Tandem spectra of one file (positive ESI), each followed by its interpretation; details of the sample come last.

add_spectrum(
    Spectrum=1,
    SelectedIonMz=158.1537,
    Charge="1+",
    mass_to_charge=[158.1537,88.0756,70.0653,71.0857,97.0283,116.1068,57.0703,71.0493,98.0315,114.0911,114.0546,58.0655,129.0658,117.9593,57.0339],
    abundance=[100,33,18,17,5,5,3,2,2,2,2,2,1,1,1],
    ann=["precursor","C4H10NO+","C4H8N+","C5H11+","","C6H14NO+","C4H9+","C4H7O+","","C6H12NO+","","C3H8N+","","","C3H5O+"]
)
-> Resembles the [M+H]+ spectrum of Valnoctamide (CCC(C)C(CC)C(N)=O, m/z 144.1383); the precursor differs by +CH2. 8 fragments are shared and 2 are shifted. Likely C9H19NO, observed as [M+H]+. Most simply one more CH2 (methylated form or homolog), position undetermined. Treat the relationship as a lead only. RT 3.9 min.

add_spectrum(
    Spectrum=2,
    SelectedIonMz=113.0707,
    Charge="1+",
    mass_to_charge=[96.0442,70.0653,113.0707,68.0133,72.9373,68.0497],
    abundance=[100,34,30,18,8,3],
    ann=["C5H6NO+","C4H8N+","precursor","C3H2NO+","",""]
)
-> The ion is C5H9N2O+. RT 3.9 min.

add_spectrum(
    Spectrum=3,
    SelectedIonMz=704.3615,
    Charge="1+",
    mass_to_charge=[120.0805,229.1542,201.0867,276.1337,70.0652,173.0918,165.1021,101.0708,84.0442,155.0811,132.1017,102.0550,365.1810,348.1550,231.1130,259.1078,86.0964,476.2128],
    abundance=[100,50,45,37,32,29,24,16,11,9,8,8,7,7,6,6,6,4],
    ann=["C8H10N+","C11H21N2O3+","C8H13N2O4+","C14H18N3O3+","C4H8N+","C7H13N2O3+","C9H13N2O+","C4H9N2O+","C4H6NO+","C7H11N2O2+","C6H14NO2+","C4H8NO2+","","","C13H15N2O2+","C14H15N2O3+","C5H12N+","C22H30N5O7+"]
)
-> Ion C33H50N7O10+, likely [M+H]+ of C33H49N7O10; structure open. Class: Polypeptides. RT 3.1 min.

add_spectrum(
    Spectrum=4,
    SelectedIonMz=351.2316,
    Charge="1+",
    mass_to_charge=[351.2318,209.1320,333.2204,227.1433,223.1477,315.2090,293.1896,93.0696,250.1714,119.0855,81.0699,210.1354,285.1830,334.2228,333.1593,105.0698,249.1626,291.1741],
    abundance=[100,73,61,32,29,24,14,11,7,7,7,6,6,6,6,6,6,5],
    ann=["precursor","C16H17+","C24H29O+","C16H19O+","C17H19+","","C21H25O+","C7H9+","","C9H11+","C6H9+","","","","","C8H9+","C19H21+","C21H23O+"]
)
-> Best ion formula, uncertain: C24H31O2+. RT 4.0 min.

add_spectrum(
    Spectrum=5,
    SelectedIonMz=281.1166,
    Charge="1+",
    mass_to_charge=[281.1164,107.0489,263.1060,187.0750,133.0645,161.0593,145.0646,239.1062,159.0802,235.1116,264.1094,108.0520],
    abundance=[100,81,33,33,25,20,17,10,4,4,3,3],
    ann=["precursor","C7H7O+","C18H15O2+","C12H11O2+","C9H9O+","C10H9O2+","C10H9O+","C16H15O2+","C11H11O+","C17H15O+","",""]
)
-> The ion is C18H17O3+. RT 3.3 min.

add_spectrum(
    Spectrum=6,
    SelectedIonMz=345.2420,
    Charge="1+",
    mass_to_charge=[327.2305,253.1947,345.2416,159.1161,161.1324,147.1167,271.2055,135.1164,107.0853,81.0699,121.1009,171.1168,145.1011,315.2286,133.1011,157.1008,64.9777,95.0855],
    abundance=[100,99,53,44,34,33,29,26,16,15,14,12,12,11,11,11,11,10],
    ann=["C22H31O2+","C19H25+","precursor","C12H15+","C12H17+","C11H15+","C19H27O+","C10H15+","C8H11+","C6H9+","C9H13+","C13H15+","C11H13+","","C10H13+","C12H13+","","C7H11+"]
)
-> The ion is C22H33O3+. RT 4.0 min.
Structure candidates, most likely first: Dinorhyocholic acid, CC(C(=O)O)C1CCC2C3C(O)C(O)C4CC(O)CCC4(C)C3CCC12C as [M+H-2H2O]+ 17%; CC1C(=O)OC2CC3C4CCC5CC6OC6CC5(C)C4CCC3(C)C21 as [M+H]+ 9%; CC1C(=O)OC2CC3C4CCC5CC(O)C(O)CC5(C)C4CCC3(C)C21 as [M+H-H2O]+ 7%; CC(C(=O)O)C1CCC2C3CC(=O)C45CC4CCC5(C)C3CCC12C as [M+H]+ 4%; CC1C(=O)OC2CC3C4CCC5CC(=O)CCC5(C)C4CCC3(C)C21 as [M+H]+ 4%; none of these 59%

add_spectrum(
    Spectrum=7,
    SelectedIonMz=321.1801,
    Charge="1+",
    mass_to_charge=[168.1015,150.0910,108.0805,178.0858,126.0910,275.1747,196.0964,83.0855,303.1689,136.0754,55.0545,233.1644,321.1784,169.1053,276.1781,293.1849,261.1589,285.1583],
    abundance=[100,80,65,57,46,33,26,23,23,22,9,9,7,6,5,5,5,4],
    ann=["C9H14NO2+","C9H12NO+","C7H10N+","C10H12NO2+","C7H12NO+","C16H23N2O2+","C10H14NO3+","C6H11+","C17H23N2O3+","C8H10NO+","C4H7+","C14H21N2O+","precursor","","","C16H25N2O3+","C15H21N2O2+","C17H21N2O2+"]
)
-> Ion C17H25N2O4+, likely [M+H]+ of C17H24N2O4; structure open. RT 3.6 min.

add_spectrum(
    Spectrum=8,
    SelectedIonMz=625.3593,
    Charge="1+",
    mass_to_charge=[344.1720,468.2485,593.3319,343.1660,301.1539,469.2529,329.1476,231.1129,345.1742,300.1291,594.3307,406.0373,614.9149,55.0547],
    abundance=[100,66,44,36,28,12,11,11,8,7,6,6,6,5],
    ann=["C19H24N2O4+•","C26H34N3O5+","C33H45N4O6+","C19H23N2O4+","C17H21N2O3+","","C15H23NO7+•","C13H15N2O2+","","","","","","C4H7+"]
)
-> Ion C34H49N4O7+, likely [M+H]+ of C34H48N4O7; structure open. Class: Tetrapyrroles and derivatives. RT 3.9 min.

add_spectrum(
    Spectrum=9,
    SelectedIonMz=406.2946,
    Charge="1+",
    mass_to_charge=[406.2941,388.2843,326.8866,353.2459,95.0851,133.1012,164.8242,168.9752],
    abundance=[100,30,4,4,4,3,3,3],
    ann=["precursor","C24H38NO3+","","C24H33O2+","C7H11+","C10H13+","",""]
)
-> Ion C24H40NO4+, likely [M+H]+ of C24H39NO4; structure open. RT 3.9 min.
Structure candidates for C24H39NO4 [M+H]+, most likely first: CC(CCC(=O)O)C1CCC2C3NC(=O)CC4CC(O)CCC4(C)C3CCC12C 14%; CC(CCC(=O)O)C1CCC2C3C(=NO)CC4CC(O)CCC4(C)C3CCC12C 10%; CC(CCC(=O)O)C1CCC2C3CCC4CC(O)CCC4(C)C3CC(=O)NC12C 4%; none of these 72%

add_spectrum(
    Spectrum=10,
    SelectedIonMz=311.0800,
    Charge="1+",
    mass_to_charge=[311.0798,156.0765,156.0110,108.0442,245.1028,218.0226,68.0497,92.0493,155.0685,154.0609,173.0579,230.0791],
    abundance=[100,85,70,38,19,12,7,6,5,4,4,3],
    ann=["precursor","C6H10N3O2+","C6H6NO2S+","C6H6NO+","C12H13N4O2+","C6H8N3O4S+","","C6H6N+","","C6H8N3O2+","",""]
)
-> Sulfadimethoxine, C12H14N4O4S, [M+H]+, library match (level 2). SMILES COc1cc(NS(=O)(=O)c2ccc(N)cc2)nc(OC)n1 The isomer Sulfadoxine (COc1ncnc(NS(=O)(=O)c2ccc(N)cc2)c1OC) fits about as well. Compound class: Benzenoids > Benzene and substituted derivatives. RT 3.6 min.

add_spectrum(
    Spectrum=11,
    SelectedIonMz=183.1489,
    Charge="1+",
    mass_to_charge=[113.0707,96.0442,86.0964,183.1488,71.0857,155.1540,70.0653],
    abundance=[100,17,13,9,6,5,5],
    ann=["C5H9N2O+","C5H6NO+","C5H12N+","precursor","C5H11+","C9H19N2+","C4H8N+"]
)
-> The ion is C10H19N2O+. RT 3.9 min.

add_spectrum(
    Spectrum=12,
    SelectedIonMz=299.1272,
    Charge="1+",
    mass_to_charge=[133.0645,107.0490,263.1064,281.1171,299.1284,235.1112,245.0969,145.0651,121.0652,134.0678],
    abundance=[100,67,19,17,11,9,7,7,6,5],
    ann=["C9H9O+","C7H7O+ (piece *Cc1cccc(O)c1)","C18H15O2+","C18H17O3+","precursor","C17H15O+","","C10H9O+","C8H9O+",""]
)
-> C18H18O4, seen as [M+H]+. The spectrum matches Enterolactone, O=C1OCC(Cc2cccc(O)c2)C1Cc1cccc(O)c1 (MSI level 2). Compound class: Lignans, neolignans and related compounds / Furanoid lignans. RT 3.6 min.

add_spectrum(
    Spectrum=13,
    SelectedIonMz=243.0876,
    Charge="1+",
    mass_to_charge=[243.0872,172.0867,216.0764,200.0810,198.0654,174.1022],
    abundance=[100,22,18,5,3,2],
    ann=["precursor","C10H10N3+","C11H10N3O2+","C11H10N3O+","C11H8N3O+",""]
)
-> [M+H]+, C12H10N4O2, Cc1cc2nc3[nH]c(=O)[nH]c(=O)c3nc2cc1C, lumichrome [level 2]. (Pteridines and derivatives). RT 3.2 min.

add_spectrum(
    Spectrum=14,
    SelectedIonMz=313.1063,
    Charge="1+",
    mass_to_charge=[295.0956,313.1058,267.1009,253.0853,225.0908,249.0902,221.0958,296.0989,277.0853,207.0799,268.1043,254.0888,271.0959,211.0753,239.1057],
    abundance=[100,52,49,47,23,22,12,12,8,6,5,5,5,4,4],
    ann=["C18H15O4+","precursor","C17H15O3+","C16H13O3+","C15H13O2+","C17H13O2+","C16H13O+","","C18H13O3+","C15H11O+","","","C16H15O4+","",""]
)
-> Ion C18H17O5+, likely [M+H]+ of C18H16O5; structure open. RT 3.4 min.

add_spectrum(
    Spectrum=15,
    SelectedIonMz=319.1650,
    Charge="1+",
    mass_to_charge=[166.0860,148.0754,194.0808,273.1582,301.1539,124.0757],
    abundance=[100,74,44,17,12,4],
    ann=["C9H12NO2+","C9H10NO+","C10H12NO3+","","C17H21N2O3+",""]
)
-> Ion C17H23N2O4+, likely [M+H]+ of C17H22N2O4; structure open. RT 3.5 min.

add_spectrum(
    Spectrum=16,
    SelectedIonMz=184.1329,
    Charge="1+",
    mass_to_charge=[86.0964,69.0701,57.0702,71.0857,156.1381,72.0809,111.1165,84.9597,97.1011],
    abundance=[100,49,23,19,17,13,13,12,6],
    ann=["C5H12N+","C5H9+","C4H9+","C5H11+","C9H18NO+","C4H10N+","C8H15+","","C7H13+"]
)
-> The ion is C10H18NO2+. RT 2.8 min.

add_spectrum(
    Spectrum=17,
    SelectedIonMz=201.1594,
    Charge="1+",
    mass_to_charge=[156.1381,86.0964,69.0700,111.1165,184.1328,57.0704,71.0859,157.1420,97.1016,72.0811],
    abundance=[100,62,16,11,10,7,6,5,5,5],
    ann=["C9H18NO+","C5H12N+","C5H9+","C8H15+","C10H18NO2+","C4H9+","C5H11+","","C7H13+","C4H10N+"]
)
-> The ion is C10H21N2O2+. RT 2.8 min.

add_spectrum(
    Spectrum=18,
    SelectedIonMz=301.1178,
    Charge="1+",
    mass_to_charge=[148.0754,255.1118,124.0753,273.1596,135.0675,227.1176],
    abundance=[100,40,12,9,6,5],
    ann=["C9H10NO+","C15H15N2O2+","C7H10NO+","","","C14H15N2O+"]
)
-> Ion C16H17N2O4+, likely [M+H]+ of C16H16N2O4; structure open. RT 3.5 min.

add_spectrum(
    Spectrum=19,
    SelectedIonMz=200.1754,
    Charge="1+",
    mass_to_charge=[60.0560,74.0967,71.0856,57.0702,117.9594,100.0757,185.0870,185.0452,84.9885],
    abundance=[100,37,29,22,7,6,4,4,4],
    ann=["","C4H12N+","C5H11+","C4H9+","","C5H10NO+","","",""]
)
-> Ion C10H22N3O+, likely [M+H]+ of C10H21N3O; structure open. RT 3.8 min.
Structure candidates for C10H21N3O [M+H]+, most likely first: N-(diaminomethylidene)nonanamide, CCCCCCCCC(=O)N=C(N)N (in silico) 10%; none of these 90%

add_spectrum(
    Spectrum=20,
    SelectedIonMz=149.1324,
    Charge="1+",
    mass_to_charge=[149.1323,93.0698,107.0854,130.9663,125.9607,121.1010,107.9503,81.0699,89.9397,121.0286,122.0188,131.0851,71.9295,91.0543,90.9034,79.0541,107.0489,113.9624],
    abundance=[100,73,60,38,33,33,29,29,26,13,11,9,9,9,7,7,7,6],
    ann=["precursor","C7H9+","C8H11+","","","C9H13+","","C6H9+","","","","","","C7H7+","","C6H7+","",""]
)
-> The ion is C11H17+. RT 2.7 min.
Structure candidates for C11H18O [M+H-H2O]+, most likely first: 2,4-Undecadienal, CCCCCCC=CC=CC=O 17%; undeca-1,5,7-trien-4-ol, C=CCC(O)C=CC=CCCC 5%; Nopol, CC1(C)C2CC=C(CCO)C1C2 4%; none of these 74%

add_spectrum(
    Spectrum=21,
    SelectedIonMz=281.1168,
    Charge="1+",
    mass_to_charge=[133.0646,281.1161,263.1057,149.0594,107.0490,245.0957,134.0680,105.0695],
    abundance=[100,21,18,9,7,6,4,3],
    ann=["C9H9O+","precursor","C18H15O2+","C9H9O2+","C7H7O+","C18H13O+","",""]
)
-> The ion is C18H17O3+. Class: Furanoid lignans. RT 3.6 min.

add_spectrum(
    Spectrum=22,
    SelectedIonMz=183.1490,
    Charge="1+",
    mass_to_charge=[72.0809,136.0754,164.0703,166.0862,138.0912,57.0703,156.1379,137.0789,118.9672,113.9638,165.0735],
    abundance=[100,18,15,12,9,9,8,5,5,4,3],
    ann=["C4H10N+","","","","C8H12NO+","C4H9+","C9H18NO+","","","",""]
)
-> The ion is C10H19N2O+. RT 3.3 min.

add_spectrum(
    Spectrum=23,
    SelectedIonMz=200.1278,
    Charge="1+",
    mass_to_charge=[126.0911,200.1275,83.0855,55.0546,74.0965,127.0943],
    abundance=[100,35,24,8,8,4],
    ann=["C7H12NO+","precursor","C6H11+","C4H7+","C4H12N+",""]
)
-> The ion is C10H18NO3+. RT 3.3 min.

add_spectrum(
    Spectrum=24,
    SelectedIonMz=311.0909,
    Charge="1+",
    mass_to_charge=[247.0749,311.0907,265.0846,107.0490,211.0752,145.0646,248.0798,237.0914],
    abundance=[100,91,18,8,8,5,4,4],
    ann=["C17H11O2+","precursor","C17H13O3+","C7H7O+","C14H11O2+","C10H9O+","",""]
)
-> The ion is C18H15O5+. RT 3.2 min.

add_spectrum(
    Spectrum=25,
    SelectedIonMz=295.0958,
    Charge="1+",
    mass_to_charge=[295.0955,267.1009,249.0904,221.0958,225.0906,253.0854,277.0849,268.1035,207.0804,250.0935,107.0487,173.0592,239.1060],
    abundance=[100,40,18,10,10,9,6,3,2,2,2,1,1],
    ann=["precursor","C17H15O3+","C17H13O2+","C16H13O+","C15H13O2+","C16H13O3+","C18H13O3+","","C15H11O+","","C7H7O+","",""]
)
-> The ion is C18H15O4+. RT 3.4 min.

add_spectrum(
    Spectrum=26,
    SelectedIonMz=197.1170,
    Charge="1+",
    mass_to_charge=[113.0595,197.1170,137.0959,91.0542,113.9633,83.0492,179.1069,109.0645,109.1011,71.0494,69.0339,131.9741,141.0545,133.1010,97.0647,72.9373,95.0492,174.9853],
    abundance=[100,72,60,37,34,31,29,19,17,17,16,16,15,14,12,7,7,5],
    ann=["C6H9O2+","precursor","C9H13O+","C7H7+","","C5H7O+","C11H15O2+","C7H9O+","C8H13+","C4H7O+","C4H5O+","","C7H9O3+","C10H13+","C6H9O+","","C6H7O+",""]
)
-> The ion is C11H17O3+. RT 3.0 min.

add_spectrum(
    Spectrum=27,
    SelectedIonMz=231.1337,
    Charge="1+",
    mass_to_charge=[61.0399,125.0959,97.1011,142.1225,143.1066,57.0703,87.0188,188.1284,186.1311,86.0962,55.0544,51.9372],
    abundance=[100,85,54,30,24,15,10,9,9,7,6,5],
    ann=["","C8H13O+","C7H13+","C8H16NO+","C8H15O2+","C4H9+","C2H3N2O2+","C9H18NO3+","","C5H12N+","C4H7+",""]
)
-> Ion C10H19N2O4+, likely [M+H]+ of C10H18N2O4; structure open. RT 3.8 min.

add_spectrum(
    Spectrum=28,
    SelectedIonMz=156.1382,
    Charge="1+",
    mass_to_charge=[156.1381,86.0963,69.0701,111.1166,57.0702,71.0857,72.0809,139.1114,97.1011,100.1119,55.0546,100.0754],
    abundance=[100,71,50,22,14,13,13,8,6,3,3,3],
    ann=["precursor","C5H12N+","C5H9+","C8H15+","C4H9+","C5H11+","C4H10N+","C9H15O+","C7H13+","C6H14N+","",""]
)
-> The ion is C9H18NO+. RT 2.7 min.

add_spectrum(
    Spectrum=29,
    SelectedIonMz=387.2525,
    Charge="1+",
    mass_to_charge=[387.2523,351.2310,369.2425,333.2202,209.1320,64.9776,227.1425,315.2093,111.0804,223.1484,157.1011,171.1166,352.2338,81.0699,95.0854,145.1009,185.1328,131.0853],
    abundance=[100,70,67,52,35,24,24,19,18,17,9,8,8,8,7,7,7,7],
    ann=["precursor","C24H31O2+","C24H33O3+","C24H29O+","C16H17+","","C16H19O+","C24H27+","C7H11O+","C17H19+","C12H13+","C13H15+","","C6H9+","C7H11+","C11H13+","C14H17+","C10H11+"]
)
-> The ion is C24H35O4+. Class: Steroids and steroid derivatives. RT 4.0 min.

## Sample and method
Organism: Rattus
Acquired on: Q Exactive
Preparation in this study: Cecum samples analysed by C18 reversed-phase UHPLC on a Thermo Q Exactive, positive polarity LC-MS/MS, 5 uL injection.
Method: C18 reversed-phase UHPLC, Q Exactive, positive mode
Material: cecum
Title: SEED - Rat Cecum
MassIVE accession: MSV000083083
